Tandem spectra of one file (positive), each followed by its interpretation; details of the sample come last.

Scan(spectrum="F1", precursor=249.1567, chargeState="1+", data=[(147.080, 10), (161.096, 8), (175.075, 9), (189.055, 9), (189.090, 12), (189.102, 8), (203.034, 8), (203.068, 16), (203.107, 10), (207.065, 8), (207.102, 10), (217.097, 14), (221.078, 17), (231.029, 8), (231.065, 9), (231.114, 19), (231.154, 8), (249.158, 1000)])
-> Unassigned. Retention time: 2.6 min.

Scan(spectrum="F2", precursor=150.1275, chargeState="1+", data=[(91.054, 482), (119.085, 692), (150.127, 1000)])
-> Ion formula C10H16N+; adduct and structure open. Class: Benzene and substituted derivatives. Retention time: 2.7 min.
Peaks:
  150.127 = precursor
  119.085 = C9H11+ (loss of CH5N)
  91.054 = C7H7+ (loss of C3H9N)

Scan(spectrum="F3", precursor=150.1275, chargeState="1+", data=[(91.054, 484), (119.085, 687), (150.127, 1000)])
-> Ion formula C10H16N+; adduct and structure open. Retention time: 2.7 min.
Peaks:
  150.127 = precursor
  119.085 = C9H11+ (loss of CH5N)
  91.054 = C7H7+ (loss of C3H9N)

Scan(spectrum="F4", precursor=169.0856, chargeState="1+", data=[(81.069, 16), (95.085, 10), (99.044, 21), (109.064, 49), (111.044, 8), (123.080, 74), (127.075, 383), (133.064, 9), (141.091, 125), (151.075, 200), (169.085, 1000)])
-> Ion formula C9H13O3+; adduct and structure open. Retention time: 2.7 min.
Peaks:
  169.085 = precursor
  151.075 = C9H11O2+ (loss of H2O)
  141.091 = C8H13O2+ (loss of CO)
  127.075 = C7H11O2+ (loss of C2H2O)
  123.080 = C8H11O+ (loss of CH2O2)
  109.064 = C7H9O+ (loss of C2H4O2)
  99.044 = C5H7O2+ (loss of C4H6O)
  81.069 = C6H9+ (loss of C3H4O3)

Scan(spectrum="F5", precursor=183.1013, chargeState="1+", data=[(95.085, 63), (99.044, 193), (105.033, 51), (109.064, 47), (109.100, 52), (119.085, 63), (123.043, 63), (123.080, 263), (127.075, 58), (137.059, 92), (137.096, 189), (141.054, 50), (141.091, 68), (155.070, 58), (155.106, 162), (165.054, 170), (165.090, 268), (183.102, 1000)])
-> Ion formula C10H15O3+; adduct and structure open. Retention time: 2.7 min.
Peaks:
  183.102 = precursor
  165.090 = C10H13O2+ (loss of H2O)
  155.106 = C9H15O2+ (loss of CO)
  155.070 = C8H11O3+ (loss of C2H4)
  141.091 = C8H13O2+ (loss of C2H2O)
  141.054 = C7H9O3+ (loss of C3H6)
  137.096 = C9H13O+ (loss of CH2O2)
  137.059 = C8H9O2+ (loss of C2H6O)
  127.075 = C7H11O2+ (loss of C3H4O)
  123.080 = C8H11O+ (loss of C2H4O2)
  123.043 = C7H7O2+ (loss of C3H8O)
  119.085 = C9H11+ (loss of CH2O2 + H2O)
  109.100 = C8H13+ (loss of C2H2O3)
  109.064 = C7H9O+ (loss of C3H6O2)
  105.033 = C7H5O+ (loss of C3H10O2)
  99.044 = C5H7O2+ (loss of C5H8O)
  95.085 = C7H11+ (loss of C3H4O3)

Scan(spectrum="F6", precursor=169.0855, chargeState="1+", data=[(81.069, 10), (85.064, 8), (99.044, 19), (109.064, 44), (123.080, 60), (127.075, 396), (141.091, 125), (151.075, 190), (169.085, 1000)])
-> Ion formula C9H13O3+; adduct and structure open. Retention time: 2.7 min.
Peaks:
  169.085 = precursor
  151.075 = C9H11O2+ (loss of H2O)
  141.091 = C8H13O2+ (loss of CO)
  127.075 = C7H11O2+ (loss of C2H2O)
  123.080 = C8H11O+ (loss of CH2O2)
  109.064 = C7H9O+ (loss of C2H4O2)
  99.044 = C5H7O2+ (loss of C4H6O)

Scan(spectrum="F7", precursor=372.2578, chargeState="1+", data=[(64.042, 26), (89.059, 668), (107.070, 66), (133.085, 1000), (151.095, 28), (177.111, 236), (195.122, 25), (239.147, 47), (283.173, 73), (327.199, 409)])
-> C16H38NO8+; most likely C16H34O8 as [M+NH4]+. No structure assigned. Class: Organooxygen compounds. Retention time: 2.8 min.
Peaks:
  327.199 = C14H31O8+ (loss of C2H7N)
  239.147 = C10H23O6+
  177.111 = C8H17O4+
  133.085 = C6H13O3+
  107.070 = C4H11O3+
  89.059 = C4H9O2+
Chance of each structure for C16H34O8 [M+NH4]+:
  0.20 CCOCCOCCOCCOCCOCCOCCOCCO
  0.80 something else

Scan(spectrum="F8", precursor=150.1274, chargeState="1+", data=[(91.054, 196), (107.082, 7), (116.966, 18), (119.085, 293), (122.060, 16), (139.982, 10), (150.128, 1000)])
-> Ion formula C10H16N+; adduct and structure open. Class: Benzene and substituted derivatives. Retention time: 2.9 min.
Peaks:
  150.128 = precursor
  119.085 = C9H11+ (loss of CH5N)
  91.054 = C7H7+ (loss of C3H9N)

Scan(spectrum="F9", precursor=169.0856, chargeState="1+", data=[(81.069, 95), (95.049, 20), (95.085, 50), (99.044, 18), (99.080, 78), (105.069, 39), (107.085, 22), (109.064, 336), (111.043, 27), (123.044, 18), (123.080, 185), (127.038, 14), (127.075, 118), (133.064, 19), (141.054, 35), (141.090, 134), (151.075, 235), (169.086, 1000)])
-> Ion formula C9H13O3+; adduct and structure open. Retention time: 2.9 min.
Peaks:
  169.086 = precursor
  151.075 = C9H11O2+ (loss of H2O)
  141.090 = C8H13O2+ (loss of CO)
  141.054 = C7H9O3+ (loss of C2H4)
  133.064 = C9H9O+ (loss of 2 H2O)
  127.075 = C7H11O2+ (loss of C2H2O)
  127.038 = C6H7O3+ (loss of C3H6)
  123.080 = C8H11O+ (loss of CH2O2)
  123.044 = C7H7O2+ (loss of C2H6O)
  111.043 = C6H7O2+ (loss of C3H6O)
  109.064 = C7H9O+ (loss of C2H4O2)
  107.085 = C8H11+ (loss of CH2O3)
  105.069 = C8H9+ (loss of CH2O2 + H2O)
  99.080 = C6H11O+ (loss of C3H2O2)
  99.044 = C5H7O2+ (loss of C4H6O)
  95.085 = C7H11+ (loss of C2H2O3)
  95.049 = C6H7O+ (loss of C3H6O2)
  81.069 = C6H9+ (loss of C3H4O3)
Chance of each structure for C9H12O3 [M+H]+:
  0.06 3-methyl-2-(3-oxobutyl)-2H-furan-5-one, CC(=O)CCC1OC(=O)C=C1C
  0.04 Epoxyoxophorone, CC1(C)CC(=O)C2OC2(C)C1=O
  0.03 2-(3-oxobutyl)cyclopentane-1,3-dione, CC(=O)CCC1C(=O)CCC1=O
  0.03 CC(=O)CCC1=C(C)COC1=O (in silico)
  0.84 something else

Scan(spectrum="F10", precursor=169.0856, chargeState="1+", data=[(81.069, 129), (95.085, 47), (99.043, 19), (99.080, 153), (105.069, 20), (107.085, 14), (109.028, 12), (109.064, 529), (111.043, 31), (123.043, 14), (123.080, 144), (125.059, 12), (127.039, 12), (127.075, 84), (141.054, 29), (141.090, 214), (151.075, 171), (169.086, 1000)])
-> C9H13O3+; most likely C9H12O3 as [M+H]+. No structure assigned. Retention time: 3.0 min.
Peaks:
  169.086 = precursor
  151.075 = C9H11O2+ (loss of H2O)
  141.090 = C8H13O2+ (loss of CO)
  141.054 = C7H9O3+ (loss of C2H4)
  127.075 = C7H11O2+ (loss of C2H2O)
  123.080 = C8H11O+ (loss of CH2O2)
  111.043 = C6H7O2+ (loss of C3H6O)
  109.064 = C7H9O+ (loss of C2H4O2)
  99.080 = C6H11O+ (loss of C3H2O2)
  95.085 = C7H11+ (loss of C2H2O3)
  81.069 = C6H9+ (loss of C3H4O3)
Chance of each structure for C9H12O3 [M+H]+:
  0.13 3-methyl-2-(3-oxobutyl)-2H-furan-5-one, CC(=O)CCC1OC(=O)C=C1C
  0.04 3,5-dimethyl-5-(2-oxopropyl)furan-2-one, CC(=O)CC1(C)C=C(C)C(=O)O1
  0.03 8-oxaspiro[4.5]decane-7,9-dione, O=C1CC2(CCCC2)CC(=O)O1
  0.80 something else

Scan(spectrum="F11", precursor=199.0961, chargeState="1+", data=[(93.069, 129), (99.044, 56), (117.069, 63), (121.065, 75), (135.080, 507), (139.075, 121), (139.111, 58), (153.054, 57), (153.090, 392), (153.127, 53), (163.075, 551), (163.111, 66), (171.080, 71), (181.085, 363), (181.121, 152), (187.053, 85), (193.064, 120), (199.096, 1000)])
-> C10H15O4+; most likely C10H14O4 as [M+H]+. No structure assigned. Retention time: 3.1 min.
Peaks:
  199.096 = precursor
  181.085 = C10H13O3+ (loss of H2O)
  163.075 = C10H11O2+ (loss of 2 H2O)
  153.090 = C9H13O2+ (loss of CH2O2)
  153.054 = C8H9O3+ (loss of C2H6O)
  139.075 = C8H11O2+ (loss of C2H4O2)
  135.080 = C9H11O+ (loss of CH2O2 + H2O)
  121.065 = C8H9O+ (loss of C2H6O3)
  117.069 = C9H9+ (loss of CH6O4)
  99.044 = C5H7O2+
  93.069 = C7H9+

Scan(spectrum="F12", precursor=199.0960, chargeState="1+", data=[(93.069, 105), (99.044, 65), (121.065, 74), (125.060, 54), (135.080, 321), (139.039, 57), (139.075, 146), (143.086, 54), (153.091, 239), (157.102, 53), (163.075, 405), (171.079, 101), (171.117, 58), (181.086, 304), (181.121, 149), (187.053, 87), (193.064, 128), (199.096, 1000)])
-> C10H15O4+; most likely C10H14O4 as [M+H]+. No structure assigned. Retention time: 3.1 min.
Peaks:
  199.096 = precursor
  181.086 = C10H13O3+ (loss of H2O)
  163.075 = C10H11O2+ (loss of 2 H2O)
  153.091 = C9H13O2+ (loss of CH2O2)
  139.075 = C8H11O2+ (loss of C2H4O2)
  139.039 = C7H7O3+ (loss of C3H8O)
  135.080 = C9H11O+ (loss of CH2O2 + H2O)
  125.060 = C7H9O2+ (loss of C3H6O2)
  121.065 = C8H9O+ (loss of C2H6O3)
  99.044 = C5H7O2+
  93.069 = C7H9+

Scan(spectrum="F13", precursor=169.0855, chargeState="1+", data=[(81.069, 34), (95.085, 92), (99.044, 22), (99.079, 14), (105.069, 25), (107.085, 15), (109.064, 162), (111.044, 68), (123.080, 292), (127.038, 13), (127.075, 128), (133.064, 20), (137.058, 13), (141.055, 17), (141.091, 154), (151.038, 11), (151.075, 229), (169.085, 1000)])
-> Ion formula C9H13O3+; adduct and structure open. Retention time: 3.2 min.
Peaks:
  169.085 = precursor
  151.075 = C9H11O2+ (loss of H2O)
  141.091 = C8H13O2+ (loss of CO)
  141.055 = C7H9O3+ (loss of C2H4)
  137.058 = C8H9O2+ (loss of CH4O)
  133.064 = C9H9O+ (loss of 2 H2O)
  127.075 = C7H11O2+ (loss of C2H2O)
  127.038 = C6H7O3+ (loss of C3H6)
  123.080 = C8H11O+ (loss of CH2O2)
  111.044 = C6H7O2+ (loss of C3H6O)
  109.064 = C7H9O+ (loss of C2H4O2)
  107.085 = C8H11+ (loss of CH2O3)
  105.069 = C8H9+ (loss of CH2O2 + H2O)
  99.079 = C6H11O+ (loss of C3H2O2)
  99.044 = C5H7O2+ (loss of C4H6O)
  95.085 = C7H11+ (loss of C2H2O3)
  81.069 = C6H9+ (loss of C3H4O3)
Chance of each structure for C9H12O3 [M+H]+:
  0.12 3-methyl-2-(3-oxobutyl)-2H-furan-5-one, CC(=O)CCC1OC(=O)C=C1C
  0.04 Epoxyoxophorone, CC1(C)CC(=O)C2OC2(C)C1=O
  0.03 2-(3-oxobutyl)cyclopentane-1,3-dione, CC(=O)CCC1C(=O)CCC1=O
  0.03 CC(=O)CCC1=C(C)COC1=O (in silico)
  0.78 something else

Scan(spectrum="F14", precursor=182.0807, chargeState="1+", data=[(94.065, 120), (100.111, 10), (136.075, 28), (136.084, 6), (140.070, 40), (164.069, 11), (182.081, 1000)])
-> C9H12NO3+; most likely C9H11NO3 as [M+H]+. No structure assigned. Retention time: 3.2 min.
Peaks:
  182.081 = precursor
  140.070 = C7H10NO2+ (loss of C2H2O)
  136.075 = C8H10NO+ (loss of CH2O2)
  94.065 = C6H8N+ (loss of C3H4O3)

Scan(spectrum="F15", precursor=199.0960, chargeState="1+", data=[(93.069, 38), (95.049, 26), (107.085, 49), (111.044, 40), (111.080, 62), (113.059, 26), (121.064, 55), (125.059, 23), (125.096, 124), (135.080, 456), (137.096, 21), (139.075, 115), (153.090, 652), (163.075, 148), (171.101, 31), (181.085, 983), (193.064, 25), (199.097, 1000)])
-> C10H15O4+; most likely C10H14O4 as [M+H]+. No structure assigned. Retention time: 3.2 min.
Peaks:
  199.097 = precursor
  181.085 = C10H13O3+ (loss of H2O)
  163.075 = C10H11O2+ (loss of 2 H2O)
  153.090 = C9H13O2+ (loss of CH2O2)
  139.075 = C8H11O2+ (loss of C2H4O2)
  135.080 = C9H11O+ (loss of CH2O2 + H2O)
  125.096 = C8H13O+ (loss of C2H2O3)
  121.064 = C8H9O+ (loss of C2H6O3)
  111.080 = C7H11O+ (loss of C3H4O3)
  111.044 = C6H7O2+ (loss of C4H8O2)
  107.085 = C8H11+ (loss of C2H4O4)

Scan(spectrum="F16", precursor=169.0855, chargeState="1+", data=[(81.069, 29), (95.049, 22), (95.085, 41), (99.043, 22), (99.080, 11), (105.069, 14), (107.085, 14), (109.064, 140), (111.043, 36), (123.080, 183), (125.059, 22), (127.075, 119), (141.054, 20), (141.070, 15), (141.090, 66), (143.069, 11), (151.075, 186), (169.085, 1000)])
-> Ion formula C9H13O3+; adduct and structure open. Retention time: 3.4 min.
Peaks:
  169.085 = precursor
  151.075 = C9H11O2+ (loss of H2O)
  143.069 = C7H11O3+ (loss of C2H2)
  141.090 = C8H13O2+ (loss of CO)
  141.054 = C7H9O3+ (loss of C2H4)
  127.075 = C7H11O2+ (loss of C2H2O)
  125.059 = C7H9O2+ (loss of C2H4O)
  123.080 = C8H11O+ (loss of CH2O2)
  111.043 = C6H7O2+ (loss of C3H6O)
  109.064 = C7H9O+ (loss of C2H4O2)
  107.085 = C8H11+ (loss of CH2O3)
  105.069 = C8H9+ (loss of CH2O2 + H2O)
  99.080 = C6H11O+ (loss of C3H2O2)
  99.043 = C5H7O2+ (loss of C4H6O)
  95.085 = C7H11+ (loss of C2H2O3)
  95.049 = C6H7O+ (loss of C3H6O2)
  81.069 = C6H9+ (loss of C3H4O3)
Chance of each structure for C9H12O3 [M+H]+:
  0.12 3-methyl-2-(3-oxobutyl)-2H-furan-5-one, CC(=O)CCC1OC(=O)C=C1C
  0.04 Epoxyoxophorone, CC1(C)CC(=O)C2OC2(C)C1=O
  0.03 2-(3-oxobutyl)cyclopentane-1,3-dione, CC(=O)CCC1C(=O)CCC1=O
  0.03 CC(=O)CCC1=C(C)COC1=O (in silico)
  0.78 something else

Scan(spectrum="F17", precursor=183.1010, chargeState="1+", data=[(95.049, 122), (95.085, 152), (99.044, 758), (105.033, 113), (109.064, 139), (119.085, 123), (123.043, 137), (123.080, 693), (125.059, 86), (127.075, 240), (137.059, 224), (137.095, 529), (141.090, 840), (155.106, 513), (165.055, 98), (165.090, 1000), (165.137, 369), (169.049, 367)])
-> Ion formula C10H15O3+; adduct and structure open. Retention time: 3.4 min.
Peaks:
  165.090 = C10H13O2+ (loss of H2O)
  155.106 = C9H15O2+ (loss of CO)
  141.090 = C8H13O2+ (loss of C2H2O)
  137.095 = C9H13O+ (loss of CH2O2)
  137.059 = C8H9O2+ (loss of C2H6O)
  127.075 = C7H11O2+ (loss of C3H4O)
  125.059 = C7H9O2+ (loss of C3H6O)
  123.080 = C8H11O+ (loss of C2H4O2)
  123.043 = C7H7O2+ (loss of C3H8O)
  119.085 = C9H11+ (loss of CH2O2 + H2O)
  109.064 = C7H9O+ (loss of C3H6O2)
  105.033 = C7H5O+ (loss of C3H10O2)
  99.044 = C5H7O2+ (loss of C5H8O)
  95.085 = C7H11+ (loss of C3H4O3)
  95.049 = C6H7O+ (loss of C4H8O2)

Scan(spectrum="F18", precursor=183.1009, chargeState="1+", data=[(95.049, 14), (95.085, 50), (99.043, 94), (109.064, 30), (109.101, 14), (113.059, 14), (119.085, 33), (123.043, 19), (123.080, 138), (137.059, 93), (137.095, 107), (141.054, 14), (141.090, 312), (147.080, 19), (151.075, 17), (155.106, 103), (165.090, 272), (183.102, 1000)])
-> Ion formula C10H15O3+; adduct and structure open. Retention time: 3.7 min.
Peaks:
  183.102 = precursor
  165.090 = C10H13O2+ (loss of H2O)
  155.106 = C9H15O2+ (loss of CO)
  151.075 = C9H11O2+ (loss of CH4O)
  147.080 = C10H11O+ (loss of 2 H2O)
  141.090 = C8H13O2+ (loss of C2H2O)
  141.054 = C7H9O3+ (loss of C3H6)
  137.095 = C9H13O+ (loss of CH2O2)
  137.059 = C8H9O2+ (loss of C2H6O)
  123.080 = C8H11O+ (loss of C2H4O2)
  123.043 = C7H7O2+ (loss of C3H8O)
  119.085 = C9H11+ (loss of CH2O2 + H2O)
  113.059 = C6H9O2+ (loss of C4H6O)
  109.101 = C8H13+ (loss of C2H2O3)
  109.064 = C7H9O+ (loss of C3H6O2)
  99.043 = C5H7O2+ (loss of C5H8O)
  95.085 = C7H11+ (loss of C3H4O3)
  95.049 = C6H7O+ (loss of C4H8O2)

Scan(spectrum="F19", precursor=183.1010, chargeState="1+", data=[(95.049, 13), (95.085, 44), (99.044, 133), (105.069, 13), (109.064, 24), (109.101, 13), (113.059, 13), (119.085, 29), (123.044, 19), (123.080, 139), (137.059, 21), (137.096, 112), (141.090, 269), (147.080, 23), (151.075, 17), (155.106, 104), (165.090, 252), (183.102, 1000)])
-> Ion formula C10H15O3+; adduct and structure open. Retention time: 3.7 min.
Peaks:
  183.102 = precursor
  165.090 = C10H13O2+ (loss of H2O)
  155.106 = C9H15O2+ (loss of CO)
  151.075 = C9H11O2+ (loss of CH4O)
  147.080 = C10H11O+ (loss of 2 H2O)
  141.090 = C8H13O2+ (loss of C2H2O)
  137.096 = C9H13O+ (loss of CH2O2)
  137.059 = C8H9O2+ (loss of C2H6O)
  123.080 = C8H11O+ (loss of C2H4O2)
  123.044 = C7H7O2+ (loss of C3H8O)
  119.085 = C9H11+ (loss of CH2O2 + H2O)
  113.059 = C6H9O2+ (loss of C4H6O)
  109.101 = C8H13+ (loss of C2H2O3)
  109.064 = C7H9O+ (loss of C3H6O2)
  105.069 = C8H9+ (loss of C2H6O3)
  99.044 = C5H7O2+ (loss of C5H8O)
  95.085 = C7H11+ (loss of C3H4O3)
  95.049 = C6H7O+ (loss of C4H8O2)

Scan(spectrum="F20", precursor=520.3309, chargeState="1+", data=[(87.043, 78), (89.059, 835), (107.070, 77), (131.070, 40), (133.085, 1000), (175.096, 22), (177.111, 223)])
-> Neutral formula C22H46O12 ([M+NH4]+); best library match undecaethylene glycol, SMILES OCCOCCOCCOCCOCCOCCOCCOCCOCCOCCOCCO. Retention time: 3.8 min.
Peaks:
  177.111 = C8H17O4+ from *CCOCCOCCOCCO
  175.096 = C8H15O4+
  133.085 = C6H13O3+ from *CCOCCOCCO
  131.070 = C6H11O3+
  89.059 = C4H9O2+ from *CCOCCO
  87.043 = C4H7O2+

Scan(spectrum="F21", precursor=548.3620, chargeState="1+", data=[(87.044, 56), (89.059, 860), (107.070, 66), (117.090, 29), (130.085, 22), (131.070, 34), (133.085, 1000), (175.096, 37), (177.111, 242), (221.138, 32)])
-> C24H54NO12+; most likely C24H50O12 as [M+NH4]+. No structure assigned. Retention time: 3.8 min.
Peaks:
  177.111 = C8H17O4+
  133.085 = C6H13O3+
  107.070 = C4H11O3+
  89.059 = C4H9O2+
  87.044 = C4H7O2+
Chance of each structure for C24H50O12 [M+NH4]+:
  0.13 CCOCCOCCOCCOCCOCCOCCOCCOCCOCCOCCOCCO (in silico)
  0.87 something else

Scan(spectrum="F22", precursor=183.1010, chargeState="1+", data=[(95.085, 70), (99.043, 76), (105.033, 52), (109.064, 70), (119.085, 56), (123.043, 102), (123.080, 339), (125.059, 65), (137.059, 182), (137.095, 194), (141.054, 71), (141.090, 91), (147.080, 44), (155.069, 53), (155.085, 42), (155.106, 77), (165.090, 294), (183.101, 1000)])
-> Ion formula C10H15O3+; adduct and structure open. Retention time: 3.9 min.
Peaks:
  183.101 = precursor
  165.090 = C10H13O2+ (loss of H2O)
  155.106 = C9H15O2+ (loss of CO)
  155.069 = C8H11O3+ (loss of C2H4)
  147.080 = C10H11O+ (loss of 2 H2O)
  141.090 = C8H13O2+ (loss of C2H2O)
  141.054 = C7H9O3+ (loss of C3H6)
  137.095 = C9H13O+ (loss of CH2O2)
  137.059 = C8H9O2+ (loss of C2H6O)
  125.059 = C7H9O2+ (loss of C3H6O)
  123.080 = C8H11O+ (loss of C2H4O2)
  123.043 = C7H7O2+ (loss of C3H8O)
  119.085 = C9H11+ (loss of CH2O2 + H2O)
  109.064 = C7H9O+ (loss of C3H6O2)
  105.033 = C7H5O+ (loss of C3H10O2)
  99.043 = C5H7O2+ (loss of C5H8O)
  95.085 = C7H11+ (loss of C3H4O3)

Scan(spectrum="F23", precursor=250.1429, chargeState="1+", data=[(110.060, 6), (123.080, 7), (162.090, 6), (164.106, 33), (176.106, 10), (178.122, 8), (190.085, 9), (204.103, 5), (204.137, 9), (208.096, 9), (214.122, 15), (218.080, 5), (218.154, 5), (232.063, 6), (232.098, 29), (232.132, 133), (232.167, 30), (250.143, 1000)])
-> Ion formula C14H20NO3+; adduct and structure open. Retention time: 3.9 min.
Peaks:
  250.143 = precursor
  232.132 = C14H18NO2+ (loss of H2O)
  214.122 = C14H16NO+ (loss of 2 H2O)
  208.096 = C11H14NO3+ (loss of C3H6)
  204.137 = C13H18NO+ (loss of CH2O2)
  190.085 = C11H12NO2+ (loss of C3H8O)
  178.122 = C11H16NO+ (loss of C3H4O2)
  176.106 = C11H14NO+ (loss of C3H6O2)
  164.106 = C10H14NO+ (loss of C4H6O2)
  162.090 = C10H12NO+ (loss of C4H8O2)
  123.080 = C8H11O+
  110.060 = C6H8NO+

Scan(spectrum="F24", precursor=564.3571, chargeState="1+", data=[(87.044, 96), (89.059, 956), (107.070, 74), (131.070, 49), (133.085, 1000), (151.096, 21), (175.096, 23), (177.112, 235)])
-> [M+NH4]+ of C24H50O13. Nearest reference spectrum dodecaethylene glycol, OCCOCCOCCOCCOCCOCCOCCOCCOCCOCCOCCOCCO; the fit is partial, so an isomer is as likely. Retention time: 4.0 min.
Peaks:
  177.112 = C8H17O4+
  175.096 = C8H15O4+
  133.085 = C6H13O3+
  131.070 = C6H11O3+
  89.059 = C4H9O2+
  87.044 = C4H7O2+

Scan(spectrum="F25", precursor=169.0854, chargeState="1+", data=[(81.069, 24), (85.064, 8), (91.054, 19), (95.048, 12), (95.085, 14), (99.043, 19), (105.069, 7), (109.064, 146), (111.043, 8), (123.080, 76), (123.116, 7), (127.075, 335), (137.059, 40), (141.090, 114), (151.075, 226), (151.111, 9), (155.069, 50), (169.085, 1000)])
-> C9H13O3+; most likely C9H12O3 as [M+H]+. No structure assigned. Retention time: 4.1 min.
Peaks:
  169.085 = precursor
  155.069 = C8H11O3+ (loss of CH2)
  151.075 = C9H11O2+ (loss of H2O)
  141.090 = C8H13O2+ (loss of CO)
  137.059 = C8H9O2+ (loss of CH4O)
  127.075 = C7H11O2+ (loss of C2H2O)
  123.080 = C8H11O+ (loss of CH2O2)
  109.064 = C7H9O+ (loss of C2H4O2)
  99.043 = C5H7O2+ (loss of C4H6O)
  95.085 = C7H11+ (loss of C2H2O3)
  91.054 = C7H7+ (loss of C2H6O3)
  81.069 = C6H9+ (loss of C3H4O3)
Chance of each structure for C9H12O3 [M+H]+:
  0.06 3-methyl-4,7-dioxooct-2-enal, CC(=O)CCC(=O)C(C)=CC=O
  0.05 3-acetyl-4-methylhex-3-ene-2,5-dione, CC(=O)C(C)=C(C(C)=O)C(C)=O
  0.04 4-acetylhept-3-ene-2,6-dione, CC(=O)C=C(CC(C)=O)C(C)=O
  0.04 CC(=O)C1=C(C)OC2OCCC12
  0.81 something else

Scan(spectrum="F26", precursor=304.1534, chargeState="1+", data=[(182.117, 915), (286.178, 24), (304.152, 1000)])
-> [M+H]+, C17H21NO4, COC(=O)C1C(OC(=O)c2ccccc2)CC2CCC1N2C, Cocaine [level 2]. Retention time: 4.1 min.
Peaks:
  304.152 = precursor
  182.117 = C10H16NO2+ from *C1CC2CCC(C1C(=O)OC)N2C

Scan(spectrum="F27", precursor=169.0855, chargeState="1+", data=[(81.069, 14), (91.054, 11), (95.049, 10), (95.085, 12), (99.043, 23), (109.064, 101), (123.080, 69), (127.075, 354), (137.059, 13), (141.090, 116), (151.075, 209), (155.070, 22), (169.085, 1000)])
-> C9H13O3+; most likely C9H12O3 as [M+H]+. No structure assigned. Retention time: 4.1 min.
Peaks:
  169.085 = precursor
  155.070 = C8H11O3+ (loss of CH2)
  151.075 = C9H11O2+ (loss of H2O)
  141.090 = C8H13O2+ (loss of CO)
  127.075 = C7H11O2+ (loss of C2H2O)
  123.080 = C8H11O+ (loss of CH2O2)
  109.064 = C7H9O+ (loss of C2H4O2)
  99.043 = C5H7O2+ (loss of C4H6O)
  81.069 = C6H9+ (loss of C3H4O3)
Chance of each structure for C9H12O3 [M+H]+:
  0.06 3-methyl-4,7-dioxooct-2-enal, CC(=O)CCC(=O)C(C)=CC=O
  0.05 3-acetyl-4-methylhex-3-ene-2,5-dione, CC(=O)C(C)=C(C(C)=O)C(C)=O
  0.04 4-acetylhept-3-ene-2,6-dione, CC(=O)C=C(CC(C)=O)C(C)=O
  0.04 CC(=O)C1=C(C)OC2OCCC12
  0.81 something else

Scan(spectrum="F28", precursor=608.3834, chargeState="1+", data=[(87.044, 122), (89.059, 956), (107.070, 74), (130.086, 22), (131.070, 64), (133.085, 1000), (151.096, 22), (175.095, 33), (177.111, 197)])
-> C26H54O14, [M+NH4]+: HO-PEG13-OH or an isomer (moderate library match). C(COCCOCCOCCO)OCCOCCOCCOCCOCCOCCOCCOCCOCCO. Retention time: 4.1 min.
Peaks:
  177.111 = C8H17O4+
  133.085 = C6H13O3+
  89.059 = C4H9O2+
  87.044 = C4H7O2+

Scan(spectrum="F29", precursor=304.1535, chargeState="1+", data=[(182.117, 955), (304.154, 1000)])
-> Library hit: Cocaine; C17H21NO4; [M+H]+; COC(=O)C1C(OC(=O)c2ccccc2)CC2CCC1N2C. Retention time: 4.2 min.
Peaks:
  304.154 = precursor
  182.117 = C10H16NO2+ from *C1CC2CCC(C1C(=O)OC)N2C

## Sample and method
Source given for the study: environmental samples
Instrument: LTQ Orbitrap Elite
Material: sea spray aerosol on filter
Title: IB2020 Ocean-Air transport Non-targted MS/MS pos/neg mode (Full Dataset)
